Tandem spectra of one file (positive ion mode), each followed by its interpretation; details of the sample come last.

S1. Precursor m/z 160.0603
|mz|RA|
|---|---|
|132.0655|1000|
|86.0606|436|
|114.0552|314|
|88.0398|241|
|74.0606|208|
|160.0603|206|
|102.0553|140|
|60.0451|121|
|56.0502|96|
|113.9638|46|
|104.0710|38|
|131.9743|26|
Composition C6H10NO4+; not identified further. Possibly formed in the source. Retention 38 s.
Fragment ions: m/z 56.0502 C3H6N+ | m/z 60.0451 C2H6NO+ | m/z 74.0606 C3H8NO+ | m/z 86.0606 C4H8NO+ | m/z 88.0398 C3H6NO2+ | m/z 102.0553 C4H8NO2+ | m/z 114.0552 C5H8NO2+ | m/z 132.0655 C5H10NO3+ | m/z 160.0603 C6H10NO4+ (precursor)

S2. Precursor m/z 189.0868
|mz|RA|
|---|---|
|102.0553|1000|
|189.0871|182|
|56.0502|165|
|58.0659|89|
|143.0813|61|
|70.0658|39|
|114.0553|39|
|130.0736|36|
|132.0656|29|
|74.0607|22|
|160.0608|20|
Composition C7H13N2O4+; not identified further. Possibly formed in the source. Retention 39 s.
Fragment ions: m/z 56.0502 C3H6N+ | m/z 58.0659 C3H8N+ | m/z 102.0553 C4H8NO2+ | m/z 143.0813 C6H11N2O2+ | m/z 189.0871 C7H13N2O4+ (precursor)

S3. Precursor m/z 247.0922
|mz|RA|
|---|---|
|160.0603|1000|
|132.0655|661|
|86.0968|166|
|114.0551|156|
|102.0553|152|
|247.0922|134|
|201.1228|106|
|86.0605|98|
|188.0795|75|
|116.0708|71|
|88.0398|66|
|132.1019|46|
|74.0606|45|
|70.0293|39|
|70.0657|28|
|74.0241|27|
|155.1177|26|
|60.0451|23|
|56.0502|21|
Composition C9H15N2O6+; not identified further. Likely class: Carboxylic acids and derivatives. Retention 39 s.
Fragment ions: m/z 74.0606 C3H8NO+ | m/z 86.0605 C4H8NO+ | m/z 86.0968 C5H12N+ | m/z 88.0398 C3H6NO2+ | m/z 102.0553 C4H8NO2+ | m/z 114.0551 C5H8NO2+ | m/z 116.0708 C5H10NO2+ | m/z 132.0655 C5H10NO3+ | m/z 132.1019 C6H14NO2+ | m/z 160.0603 C6H10NO4+ | m/z 247.0922 C9H15N2O6+ (precursor)
Structure candidates, most likely first: O=C(O)CN(CO)CCN(CC(=O)O)CC(=O)O as [M+H-H2O]+ (17%) | C=[N+](CCN(CC(=O)O)CC(=O)O)CC(=O)O as [M]+ (6%) | something else (77%)

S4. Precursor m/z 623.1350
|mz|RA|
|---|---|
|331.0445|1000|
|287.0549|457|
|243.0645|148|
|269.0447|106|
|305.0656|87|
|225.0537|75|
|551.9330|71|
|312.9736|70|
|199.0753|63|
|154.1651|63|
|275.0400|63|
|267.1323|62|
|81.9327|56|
Unassigned. Retention 40 s.

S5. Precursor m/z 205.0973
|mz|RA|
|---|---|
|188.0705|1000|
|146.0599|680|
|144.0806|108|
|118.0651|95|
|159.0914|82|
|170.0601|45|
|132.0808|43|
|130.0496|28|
Putatively Tryptophan (C11H12N2O2, [M+H]+): [nH]1cc(CC(N)C(=O)O)c2ccccc12 Alternative with the same formula: O=C(O)CNCc1c[nH]c2ccccc12. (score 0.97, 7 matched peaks). Retention 62 s.
Fragment ions: m/z 118.0651 C8H8N+ | m/z 132.0808 C9H10N+ | m/z 144.0806 C10H10N+ | m/z 146.0599 C9H8NO+ | m/z 159.0914 C10H11N2+ | m/z 170.0601 C11H8NO+ | m/z 188.0705 C11H10NO2+

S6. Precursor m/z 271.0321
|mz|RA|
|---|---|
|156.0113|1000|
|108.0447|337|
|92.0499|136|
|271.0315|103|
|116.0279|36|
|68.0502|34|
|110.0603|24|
[M+H]+, C9H10N4O2S2, Cc1nnc(NS(=O)(=O)c2ccc(N)cc2)s1, sulfamethizole [level 2]. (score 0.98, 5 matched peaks). Retention 153 s.
Fragment ions: m/z 92.0499 C6H6N+ (piece *c1ccc(N)cc1) | m/z 108.0447 C6H6NO+ | m/z 110.0603 C6H8NO+ | m/z 116.0279 C3H6N3S+ | m/z 156.0113 C6H6NO2S+ (piece *S(=O)(=O)c1ccc(N)cc1) | m/z 271.0315 C9H11N4O2S2+ (precursor)

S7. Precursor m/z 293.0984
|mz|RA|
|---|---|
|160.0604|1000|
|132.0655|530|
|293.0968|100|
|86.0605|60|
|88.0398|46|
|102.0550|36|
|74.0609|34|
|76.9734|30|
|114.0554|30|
Putatively EDTA (C10H16N2O8, [M+H]+): O=C(O)CN(CCN(CC(=O)O)CC(=O)O)CC(=O)O. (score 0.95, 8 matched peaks). Retention 216 s.
Fragment ions: m/z 74.0609 C3H8NO+ | m/z 86.0605 C4H8NO+ | m/z 88.0398 C3H6NO2+ | m/z 102.0550 C4H8NO2+ | m/z 114.0554 C5H8NO2+ | m/z 132.0655 C5H10NO3+ | m/z 160.0604 C6H10NO4+ (piece *CCN(CC(=O)O)CC(=O)O) | m/z 293.0968 C10H17N2O8+ (precursor)

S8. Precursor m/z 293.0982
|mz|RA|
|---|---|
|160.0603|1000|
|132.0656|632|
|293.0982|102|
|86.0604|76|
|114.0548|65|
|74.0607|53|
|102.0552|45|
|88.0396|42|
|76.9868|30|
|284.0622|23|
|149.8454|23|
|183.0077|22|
Putatively EDTA (C10H16N2O8, [M+H]+): O=C(O)CN(CCN(CC(=O)O)CC(=O)O)CC(=O)O. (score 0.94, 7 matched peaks). Retention 232 s.
Fragment ions: m/z 74.0607 C3H8NO+ | m/z 86.0604 C4H8NO+ | m/z 88.0396 C3H6NO2+ | m/z 102.0552 C4H8NO2+ | m/z 114.0548 C5H8NO2+ | m/z 132.0656 C5H10NO3+ | m/z 160.0603 C6H10NO4+ (piece *CCN(CC(=O)O)CC(=O)O) | m/z 293.0982 C10H17N2O8+ (precursor)

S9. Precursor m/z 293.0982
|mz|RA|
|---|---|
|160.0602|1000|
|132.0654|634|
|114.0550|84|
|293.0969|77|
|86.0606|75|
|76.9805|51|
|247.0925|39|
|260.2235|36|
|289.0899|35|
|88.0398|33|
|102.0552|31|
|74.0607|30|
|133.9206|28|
[M+H]+, C10H16N2O8, C(=O)(O)CN(CCN(CC(=O)O)CC(=O)O)CC(=O)O, EDTA [level 2]. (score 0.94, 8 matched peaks). Retention 247 s.
Fragment ions: m/z 74.0607 C3H8NO+ | m/z 86.0606 C4H8NO+ | m/z 88.0398 C3H6NO2+ | m/z 102.0552 C4H8NO2+ | m/z 114.0550 C5H8NO2+ | m/z 132.0654 C5H10NO3+ | m/z 160.0602 C6H10NO4+ (piece *CCN(CC(=O)O)CC(=O)O) | m/z 247.0925 C9H15N2O6+ | m/z 293.0969 C10H17N2O8+ (precursor)

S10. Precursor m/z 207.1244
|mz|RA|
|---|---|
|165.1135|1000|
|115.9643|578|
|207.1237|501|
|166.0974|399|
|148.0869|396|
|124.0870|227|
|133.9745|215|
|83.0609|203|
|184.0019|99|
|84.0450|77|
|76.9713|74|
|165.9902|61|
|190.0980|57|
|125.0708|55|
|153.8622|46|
Composition C10H15N4O+; not identified further. Retention 272 s.
Fragment ions: m/z 83.0609 C4H7N2+ | m/z 84.0450 C4H6NO+ | m/z 124.0870 C6H10N3+ | m/z 125.0708 C6H9N2O+ | m/z 148.0869 C8H10N3+ | m/z 165.1135 C8H13N4+ | m/z 166.0974 C8H12N3O+ | m/z 190.0980 C10H12N3O+ | m/z 207.1237 C10H15N4O+ (precursor)

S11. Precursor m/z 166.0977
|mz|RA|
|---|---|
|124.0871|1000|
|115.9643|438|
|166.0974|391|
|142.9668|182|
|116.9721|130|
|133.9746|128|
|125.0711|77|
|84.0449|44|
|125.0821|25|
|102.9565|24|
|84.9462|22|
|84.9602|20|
Likely formula C8H11N3O ([M+H]+, ion C8H12N3O+). Retention 307 s.
Fragment ions: m/z 84.0449 C4H6NO+ | m/z 124.0871 C6H10N3+ | m/z 125.0711 C6H9N2O+ | m/z 166.0974 C8H12N3O+ (precursor)

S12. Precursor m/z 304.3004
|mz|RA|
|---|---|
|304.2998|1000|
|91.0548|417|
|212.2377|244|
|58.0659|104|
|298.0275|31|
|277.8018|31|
Benzododecinium, CCCCCCCCCCCC[N+](C)(C)Cc1ccccc1 or a close isomer (C21H38N, [M]+). Likely class: Benzene and substituted derivatives. Retention 325 s.
Fragment ions: m/z 58.0659 C3H8N+ | m/z 91.0548 C7H7+ | m/z 212.2377 C14H30N+ | m/z 304.2998 C21H38N+ (precursor)
Structure candidates for C21H38N [M]+, most likely first: Benzododecinium, CCCCCCCCCCCC[N+](C)(C)Cc1ccccc1 (96%) | something else (4%)

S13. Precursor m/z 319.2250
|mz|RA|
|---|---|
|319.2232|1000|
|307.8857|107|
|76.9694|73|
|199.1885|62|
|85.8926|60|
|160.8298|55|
No annotation. Retention 335 s.

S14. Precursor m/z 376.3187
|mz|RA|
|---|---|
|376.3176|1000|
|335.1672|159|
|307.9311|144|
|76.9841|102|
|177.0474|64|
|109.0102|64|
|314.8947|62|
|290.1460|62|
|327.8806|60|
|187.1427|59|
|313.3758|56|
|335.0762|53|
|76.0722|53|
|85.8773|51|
No annotation. Retention 391 s.

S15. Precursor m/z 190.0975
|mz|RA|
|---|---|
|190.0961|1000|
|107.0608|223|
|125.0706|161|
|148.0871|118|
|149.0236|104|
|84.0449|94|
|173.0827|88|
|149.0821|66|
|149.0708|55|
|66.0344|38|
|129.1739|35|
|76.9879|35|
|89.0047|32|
Composition C10H12N3O+; not identified further. Retention 410 s.
Fragment ions: m/z 66.0344 C4H4N+ | m/z 84.0449 C4H6NO+ | m/z 107.0608 C6H7N2+ | m/z 125.0706 C6H9N2O+ | m/z 148.0871 C8H10N3+ | m/z 149.0708 C8H9N2O+ | m/z 190.0961 C10H12N3O+ (precursor)

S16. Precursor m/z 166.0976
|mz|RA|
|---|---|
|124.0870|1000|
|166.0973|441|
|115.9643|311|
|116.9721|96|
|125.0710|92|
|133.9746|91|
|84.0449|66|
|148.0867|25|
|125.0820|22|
Likely formula C8H11N3O ([M+H]+, ion C8H12N3O+). Retention 425 s.
Fragment ions: m/z 84.0449 C4H6NO+ | m/z 124.0870 C6H10N3+ | m/z 125.0710 C6H9N2O+ | m/z 166.0973 C8H12N3O+ (precursor)

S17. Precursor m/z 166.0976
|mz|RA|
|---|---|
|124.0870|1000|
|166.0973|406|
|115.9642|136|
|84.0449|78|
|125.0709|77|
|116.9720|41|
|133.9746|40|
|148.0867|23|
Composition C8H12N3O+; not identified further. Likely class: Organonitrogen compounds. Retention 441 s.
Fragment ions: m/z 84.0449 C4H6NO+ | m/z 124.0870 C6H10N3+ | m/z 125.0709 C6H9N2O+ | m/z 166.0973 C8H12N3O+ (precursor)

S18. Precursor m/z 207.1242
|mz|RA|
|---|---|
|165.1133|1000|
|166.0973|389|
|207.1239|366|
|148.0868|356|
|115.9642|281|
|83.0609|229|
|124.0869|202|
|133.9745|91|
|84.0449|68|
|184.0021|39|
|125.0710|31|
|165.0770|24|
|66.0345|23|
Composition C10H15N4O+; not identified further. Retention 455 s.
Fragment ions: m/z 83.0609 C4H7N2+ | m/z 84.0449 C4H6NO+ | m/z 124.0869 C6H10N3+ | m/z 148.0868 C8H10N3+ | m/z 165.1133 C8H13N4+ | m/z 166.0973 C8H12N3O+ | m/z 207.1239 C10H15N4O+ (precursor)

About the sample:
Sample origin: Homo sapiens
Instrument: Q Exactive
Sample metadata: clinical group: rheumatoid arthritis; treatment: anti-inflammatory diet; extract: methanol-water (1:1); time: visit T3; method: C18 reverse phase, ESI positive, Q Exactive; material: blood plasma
Dataset: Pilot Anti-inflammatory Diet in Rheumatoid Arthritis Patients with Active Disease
Tags: rheumatoid arthritis, diet
Accession: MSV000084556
